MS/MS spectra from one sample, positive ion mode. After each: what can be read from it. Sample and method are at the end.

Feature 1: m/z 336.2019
101.0597 (100.0%) = C5H9O2+
247.1177 (30.5%) = C11H19O6+ loss of C4H11NO
111.0440 (22.2%) = C6H7O2+
129.0546 (18.1%)
147.0652 (9.5%)
229.1071 (9.3%)
Annotation: Ion formula C15H30NO7+; adduct and structure open. Confidence 0.98. Observed at 424 s.

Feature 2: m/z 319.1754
101.0598 (100.0%) = C5H9O2+
111.0441 (23.7%) = C6H7O2+
129.0546 (18.2%)
147.0652 (10.2%)
247.1178 (9.9%) = C11H19O6+ loss of C4H8O
Annotation: C15H27O7+; most likely C15H26O7 as [M+H]+. No structure assigned. Confidence 0.92. Observed at 425 s.
Structure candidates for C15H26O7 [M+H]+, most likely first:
5-[6-(4-hydroxybutoxy)-6-oxohexanoyl]oxypentanoic acid, O=C(O)CCCCOC(=O)CCCCC(=O)OCCCCO (14%)
not listed (86%)

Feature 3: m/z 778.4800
99.0442 (100.0%) = C5H7O2+
89.0598 (51.9%) = C4H9O2+
133.0860 (35.6%) = C6H13O3+
87.0442 (16.7%) = C4H7O2+
99.0805 (10.6%) = C6H11O+
117.0547 (8.2%) = C5H9O3+
177.1124 (6.7%) = C8H17O4+
81.0701 (6.1%) = C6H9+
143.1066 (4.6%) = C8H15O2+
187.1329 (4.0%) = C10H19O3+
Annotation: C35H72NO17+; most likely C35H68O17 as [M+NH4]+. No structure assigned. Confidence 0.99. Observed at 429 s.
Structure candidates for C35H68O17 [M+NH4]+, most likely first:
C#CCOCCOCCOCCOCCOCCOCCOCCOCCOCCOCCOCCOCCOCCOCCOCCOCCO (16%)
not listed (84%)

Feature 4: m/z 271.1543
111.0442 (100.0%) = C6H7O2+
201.1123 (97.9%) = C10H17O4+ loss of C4H6O
129.0547 (97.8%)
101.0598 (73.7%) = C5H9O2+
147.0653 (50.4%)
183.1018 (25.0%) = C10H15O3+ loss of C4H8O2
153.0912 (21.6%) = C9H13O2+
83.0493 (19.9%) = C5H7O+
125.0963 (19.2%) = C8H13O+
107.0857 (18.5%) = C8H11+
109.1013 (13.5%) = C8H13+
81.0701 (11.6%) = C6H9+
97.1013 (11.1%) = C7H13+
95.0857 (10.5%) = C7H11+
Annotation: Ion formula C14H23O5+; adduct and structure open. Confidence 0.91. Observed at 431 s.

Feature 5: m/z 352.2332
187.0967 (100.0%) = C9H15O4+
201.1123 (87.4%)
112.1122 (77.1%)
111.0442 (50.7%) = C6H7O2+
129.0547 (41.8%)
85.0650 (37.4%) = C5H9O+
101.0598 (29.8%) = C5H9O2+
131.1068 (26.7%) = C7H15O2+
147.0653 (18.7%)
317.1754 (16.3%)
271.1524 (15.7%)
335.1491 (13.9%)
238.2166 (13.3%) = C15H28NO+
335.1864 (12.7%)
Annotation: Ion formula C16H34NO7+; adduct and structure open. Confidence 0.91. Observed at 432 s.

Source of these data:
Source given for the study: environmental samples
Instrument: Q Exactive
Study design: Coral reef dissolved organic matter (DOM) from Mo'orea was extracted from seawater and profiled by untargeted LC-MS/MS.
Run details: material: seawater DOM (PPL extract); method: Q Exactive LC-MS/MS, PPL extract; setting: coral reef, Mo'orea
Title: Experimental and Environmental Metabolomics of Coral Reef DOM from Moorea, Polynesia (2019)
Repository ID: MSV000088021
